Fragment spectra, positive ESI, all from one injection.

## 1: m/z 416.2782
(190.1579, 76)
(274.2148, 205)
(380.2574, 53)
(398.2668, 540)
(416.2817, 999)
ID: Unassigned. Eluted at 4.7 min.

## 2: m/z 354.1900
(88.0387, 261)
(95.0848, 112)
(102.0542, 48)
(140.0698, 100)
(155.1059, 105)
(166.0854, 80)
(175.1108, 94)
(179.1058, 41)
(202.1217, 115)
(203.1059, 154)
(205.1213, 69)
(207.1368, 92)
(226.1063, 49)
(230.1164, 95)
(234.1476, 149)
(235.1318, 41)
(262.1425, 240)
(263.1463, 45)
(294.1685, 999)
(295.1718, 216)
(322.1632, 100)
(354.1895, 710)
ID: Ion C18H28NO6+, likely [M+H]+ of C18H27NO6; structure open. (p = 0.95). Eluted at 4.8 min.
Assigned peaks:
  88.0387 C3H6NO2+
  95.0848 C7H11+
  102.0542 C4H8NO2+
  140.0698 C7H10NO2+
  155.1059 C9H15O2+
  166.0854 C9H12NO2+
  175.1108 C12H15O+
  179.1058 C11H15O2+
  202.1217 C13H16NO+
  203.1059 C13H15O2+
  205.1213 C13H17O2+
  207.1368 C13H19O2+
  226.1063 C11H16NO4+
  234.1476 C14H20NO2+
  235.1318 C14H19O3+
  262.1425 C15H20NO3+ (loss of C3H8O3)
  294.1685 C16H24NO4+ (loss of C2H4O2)
  322.1632 C17H24NO5+ (loss of CH4O)
  354.1895 C18H28NO6+ precursor
Ranked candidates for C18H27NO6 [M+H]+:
  0.14 COC(=O)CC1C(C(C)=CC=CC(C)C(=O)OC)CNC1C(=O)OC (in silico)
  0.86 not listed

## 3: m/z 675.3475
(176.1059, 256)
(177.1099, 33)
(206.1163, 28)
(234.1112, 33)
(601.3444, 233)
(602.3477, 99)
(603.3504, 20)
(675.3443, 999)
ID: No confident match or formula. Eluted at 4.9 min.

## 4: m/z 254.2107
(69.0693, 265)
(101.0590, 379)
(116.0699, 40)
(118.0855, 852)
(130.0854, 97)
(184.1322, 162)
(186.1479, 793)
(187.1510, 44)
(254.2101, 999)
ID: Ion formula C15H28NO2+; adduct and structure open. (p = 1.00). Eluted at 4.9 min.
Assigned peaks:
  69.0693 C5H9+
  101.0590 C5H9O2+
  116.0699 C5H10NO2+
  118.0855 C5H12NO2+
  130.0854 C6H12NO2+
  184.1322 C10H18NO2+ (loss of C5H10)
  186.1479 C10H20NO2+ (loss of C5H8)
  254.2101 C15H28NO2+ precursor

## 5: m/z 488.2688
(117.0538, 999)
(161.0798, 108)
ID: Ion C20H42NO12+, likely [M+NH4]+ of C20H38O12; structure open. Class: Carboxylic acids and derivatives. (p = 0.94). Eluted at 4.9 min.
Assigned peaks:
  117.0538 C5H9O3+
  161.0798 C7H13O4+
Ranked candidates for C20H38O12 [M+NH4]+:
  0.46 COC(=O)COCCOCCOCCOCCOCCOCCOCCOCC(=O)OC
  0.08 O=C(O)CCOCCOCCOCCOCCOCCOCCOCCOCCC(=O)O
  0.46 not listed

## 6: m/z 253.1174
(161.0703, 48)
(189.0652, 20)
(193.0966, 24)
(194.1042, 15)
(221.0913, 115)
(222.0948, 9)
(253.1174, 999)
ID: Ion C12H17N2O4+, likely [M+H]+ of C12H16N2O4; structure open. Class: Benzene and substituted derivatives. (p = 0.98). Eluted at 5.0 min.
Assigned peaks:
  161.0703 C9H9N2O+ (loss of C3H8O3)
  189.0652 C10H9N2O2+ (loss of C2H8O2)
  193.0966 C10H13N2O2+ (loss of C2H4O2)
  194.1042 C10H14N2O2+•
  221.0913 C11H13N2O3+ (loss of CH4O)
  253.1174 C12H17N2O4+ precursor
Ranked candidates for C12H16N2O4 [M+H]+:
  0.11 COC(=O)Nc1cc(C)c(NC(=O)OC)cc1C (in silico)
  0.07 methyl 3-[5-(3-methoxy-3-oxopropyl)pyrazin-2-yl]propanoate, COC(=O)CCc1cnc(CCC(=O)OC)cn1
  0.03 COC(=O)CCc1cnc(CCC(=O)OC)nc1
  0.79 not listed

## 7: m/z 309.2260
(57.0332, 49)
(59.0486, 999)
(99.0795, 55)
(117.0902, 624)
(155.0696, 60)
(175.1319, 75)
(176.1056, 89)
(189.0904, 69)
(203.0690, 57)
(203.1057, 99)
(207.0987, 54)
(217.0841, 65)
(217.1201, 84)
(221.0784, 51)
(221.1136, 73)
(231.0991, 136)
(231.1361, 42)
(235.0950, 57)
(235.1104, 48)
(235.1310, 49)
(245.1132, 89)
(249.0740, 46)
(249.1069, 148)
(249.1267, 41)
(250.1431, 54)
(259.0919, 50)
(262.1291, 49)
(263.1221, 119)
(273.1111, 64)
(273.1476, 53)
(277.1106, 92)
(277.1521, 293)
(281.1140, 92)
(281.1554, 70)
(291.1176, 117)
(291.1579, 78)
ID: Ion C15H33O6+, likely [M+H]+ of C15H32O6; structure open. Class: Organooxygen compounds. (p = 0.98). Eluted at 5.0 min.
Assigned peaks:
  57.0332 C3H5O+
  59.0486 C3H7O+
  99.0795 C6H11O+
  117.0902 C6H13O2+
  155.0696 C8H11O3+
  175.1319 C9H19O3+
Ranked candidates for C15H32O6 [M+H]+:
  0.29 PPG (5), CC(O)COC(C)COC(C)COC(C)COC(C)CO
  0.71 not listed

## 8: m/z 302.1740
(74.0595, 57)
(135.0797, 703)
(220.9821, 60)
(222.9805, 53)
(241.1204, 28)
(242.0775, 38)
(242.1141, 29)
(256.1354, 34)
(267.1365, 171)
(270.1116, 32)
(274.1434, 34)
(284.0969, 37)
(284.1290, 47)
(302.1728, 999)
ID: Ion formula C18H24NO3+; adduct and structure open. Class: Benzene and substituted derivatives. (p = 0.99). Eluted at 5.0 min.
Assigned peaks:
  74.0595 C3H8NO+
  135.0797 C9H11O+
  241.1204 C16H17O2+ (loss of C2H7NO)
  267.1365 C18H19O2+ (loss of H2O + NH3)
  302.1728 C18H24NO3+ precursor

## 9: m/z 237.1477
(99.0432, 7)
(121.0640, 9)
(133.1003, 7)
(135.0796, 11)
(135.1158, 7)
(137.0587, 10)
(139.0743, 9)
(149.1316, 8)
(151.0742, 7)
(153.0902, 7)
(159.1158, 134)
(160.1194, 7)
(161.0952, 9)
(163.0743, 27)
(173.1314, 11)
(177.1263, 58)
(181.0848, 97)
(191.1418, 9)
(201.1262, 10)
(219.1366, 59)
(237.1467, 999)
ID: Ion formula C14H21O3+; adduct and structure open. (p = 1.00). Eluted at 5.4 min.
Assigned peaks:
  99.0432 C5H7O2+
  121.0640 C8H9O+
  133.1003 C10H13+
  135.0796 C9H11O+
  135.1158 C10H15+
  137.0587 C8H9O2+
  139.0743 C8H11O2+ (loss of C6H10O)
  149.1316 C11H17+ (loss of C3H4O3)
  151.0742 C9H11O2+ (loss of C5H10O)
  153.0902 C9H13O2+ (loss of C5H8O)
  159.1158 C12H15+ (loss of C2H6O3)
  161.0952 C11H13O+ (loss of C3H8O2)
  163.0743 C10H11O2+ (loss of C4H10O)
  173.1314 C13H17+ (loss of CH2O2 + H2O)
  177.1263 C12H17O+ (loss of C2H4O2)
  181.0848 C10H13O3+ (loss of C4H8)
  191.1418 C13H19O+ (loss of CH2O2)
  201.1262 C14H17O+ (loss of 2 H2O)
  219.1366 C14H19O2+ (loss of H2O)
  237.1467 C14H21O3+ precursor

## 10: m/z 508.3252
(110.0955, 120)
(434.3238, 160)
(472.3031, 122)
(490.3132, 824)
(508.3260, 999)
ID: Ion formula C28H46NO7+; adduct and structure open. (p = 1.00). Eluted at 5.4 min.
Assigned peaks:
  110.0955 C7H12N+
  434.3238 C26H44NO4+ (loss of C2H2O3)
  472.3031 C28H42NO5+ (loss of 2 H2O)
  490.3132 C28H44NO6+ (loss of H2O)
  508.3260 C28H46NO7+ precursor

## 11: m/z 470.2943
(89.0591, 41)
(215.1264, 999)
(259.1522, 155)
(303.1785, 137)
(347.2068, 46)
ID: Ion C21H44NO10+, likely [M+NH4]+ of C21H40O10; structure open. (p = 0.97). Eluted at 5.7 min.
Assigned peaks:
  89.0591 C4H9O2+
  215.1264 C11H19O4+
Ranked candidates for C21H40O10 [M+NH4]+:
  0.21 O=C(O)CCCCCCCC(=O)OCCOCCOCCOCCOCCOCCO (in silico)
  0.79 not listed

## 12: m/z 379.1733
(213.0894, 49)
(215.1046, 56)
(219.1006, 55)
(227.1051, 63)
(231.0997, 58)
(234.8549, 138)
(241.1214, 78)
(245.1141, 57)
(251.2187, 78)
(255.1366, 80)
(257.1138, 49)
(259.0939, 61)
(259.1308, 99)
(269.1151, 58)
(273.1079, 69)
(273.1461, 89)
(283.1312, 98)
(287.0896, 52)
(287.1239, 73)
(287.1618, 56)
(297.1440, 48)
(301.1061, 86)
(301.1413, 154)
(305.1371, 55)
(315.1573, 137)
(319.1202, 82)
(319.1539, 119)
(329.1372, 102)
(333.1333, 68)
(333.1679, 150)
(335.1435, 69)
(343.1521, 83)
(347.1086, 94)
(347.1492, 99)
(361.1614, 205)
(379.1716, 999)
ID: Ion C20H27O7+, likely [M+H]+ of C20H26O7; structure open. (p = 0.93). Eluted at 5.8 min.
Assigned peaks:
  213.0894 C14H13O2+
  215.1046 C14H15O2+
  219.1006 C13H15O3+
  227.1051 C15H15O2+
  231.0997 C14H15O3+
  241.1214 C16H17O2+
  255.1366 C17H19O2+
  259.0939 C15H15O4+
  259.1308 C16H19O3+
  269.1151 C17H17O3+
  273.1461 C17H21O3+
  283.1312 C18H19O3+ (loss of C2H8O4)
  287.1618 C18H23O3+ (loss of C2H4O4)
  301.1061 C17H17O5+ (loss of C3H10O2)
  301.1413 C18H21O4+ (loss of C2H6O3)
  305.1371 C17H21O5+ (loss of C3H6O2)
  315.1573 C19H23O4+ (loss of CH2O2 + H2O)
  329.1372 C19H21O5+ (loss of CH6O2)
  333.1679 C19H25O5+ (loss of CH2O2)
  343.1521 C20H23O5+ (loss of 2 H2O)
  361.1614 C20H25O6+ (loss of H2O)
  379.1716 C20H27O7+ precursor

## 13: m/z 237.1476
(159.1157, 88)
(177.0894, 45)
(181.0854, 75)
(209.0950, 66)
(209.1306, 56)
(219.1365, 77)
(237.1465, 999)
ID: Ion formula C14H21O3+; adduct and structure open. (p = 0.98). Eluted at 5.9 min.
Assigned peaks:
  159.1157 C12H15+ (loss of C2H6O3)
  177.0894 C11H13O2+ (loss of C3H8O)
  181.0854 C10H13O3+ (loss of C4H8)
  219.1365 C14H19O2+ (loss of H2O)
  237.1465 C14H21O3+ precursor
Ranked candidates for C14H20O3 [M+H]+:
  0.14 COC1=C2C3CCC(C)C3(O)CC2(C)CC1=O
  0.11 Rhodocorane I, CC1=CC(=C2C(C)CCC2C(C)CO)OC1=O
  0.05 CC(=O)C=CC1=C(C)C2CCC(C)C2C(O)O1
  0.70 not listed

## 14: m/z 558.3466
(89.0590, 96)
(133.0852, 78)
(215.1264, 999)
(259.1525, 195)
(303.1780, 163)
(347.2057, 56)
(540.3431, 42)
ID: Ion C25H52NO12+, likely [M+NH4]+ of C25H48O12; structure open. (p = 0.98). Eluted at 5.9 min.
Assigned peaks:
  89.0590 C4H9O2+
  133.0852 C6H13O3+
  215.1264 C11H19O4+
  259.1525 C13H23O5+
  303.1780 C15H27O6+
Ranked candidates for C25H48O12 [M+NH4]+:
  0.13 O=C(O)CCCCCCCC(=O)OCCOCCOCCOCCOCCOCCOCCOCCO (in silico)
  0.09 O=C(CCCCCCCC(=O)OCCOCCOCCOCCO)OCCOCCOCCOCCO (in silico)
  0.78 not listed

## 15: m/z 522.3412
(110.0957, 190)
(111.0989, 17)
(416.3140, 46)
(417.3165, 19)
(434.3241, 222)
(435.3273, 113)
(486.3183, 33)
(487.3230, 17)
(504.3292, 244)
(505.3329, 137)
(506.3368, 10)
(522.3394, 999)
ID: Best ion formula, uncertain: C29H48NO7+. (p = 0.70). Eluted at 6.0 min.
Assigned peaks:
  110.0957 C7H12N+
  416.3140 C26H42NO3+
  434.3241 C26H44NO4+ (loss of C3H4O3)
  486.3183 C29H44NO5+ (loss of 2 H2O)
  504.3292 C29H46NO6+ (loss of H2O)
  522.3394 C29H48NO7+ precursor

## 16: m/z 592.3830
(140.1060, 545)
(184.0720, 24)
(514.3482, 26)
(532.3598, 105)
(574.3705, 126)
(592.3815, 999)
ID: Ion formula C33H54NO8+; adduct and structure open. (p = 0.91). Eluted at 6.0 min.
Assigned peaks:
  140.1060 C8H14NO+
  514.3482 C31H48NO5+ (loss of C2H6O3)
  532.3598 C31H50NO6+ (loss of C2H4O2)
  574.3705 C33H52NO7+ (loss of H2O)
  592.3815 C33H54NO8+ precursor

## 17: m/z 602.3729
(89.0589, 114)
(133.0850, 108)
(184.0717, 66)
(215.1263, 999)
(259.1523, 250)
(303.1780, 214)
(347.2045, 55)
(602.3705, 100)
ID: Ion C27H56NO13+, likely [M+NH4]+ of C27H52O13; structure open. (p = 0.97). Eluted at 6.0 min.
Assigned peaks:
  89.0589 C4H9O2+
  133.0850 C6H13O3+
  215.1263 C11H19O4+
  259.1523 C13H23O5+
  303.1780 C15H27O6+
  602.3705 C27H56NO13+ precursor
Ranked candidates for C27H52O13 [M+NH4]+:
  0.15 O=C(O)CCCCCCCC(=O)OCCOCCOCCOCCOCCOCCOCCOCCOCCO (in silico)
  0.07 O=C(CCCCCCCC(=O)OCCOCCOCCOCCOCCO)OCCOCCOCCOCCO (in silico)
  0.78 not listed

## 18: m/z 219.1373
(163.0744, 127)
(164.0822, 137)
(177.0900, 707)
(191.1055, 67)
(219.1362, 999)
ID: Ion formula C14H19O2+; adduct and structure open. (p = 0.99). Eluted at 6.0 min.
Assigned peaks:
  163.0744 C10H11O2+ (loss of C4H8)
  164.0822 C10H12O2+•
  177.0900 C11H13O2+ (loss of C3H6)
  191.1055 C12H15O2+ (loss of C2H4)
  219.1362 C14H19O2+ precursor

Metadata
Source given for the study: environmental samples
Mass spectrometer: LTQ Orbitrap Elite
Material: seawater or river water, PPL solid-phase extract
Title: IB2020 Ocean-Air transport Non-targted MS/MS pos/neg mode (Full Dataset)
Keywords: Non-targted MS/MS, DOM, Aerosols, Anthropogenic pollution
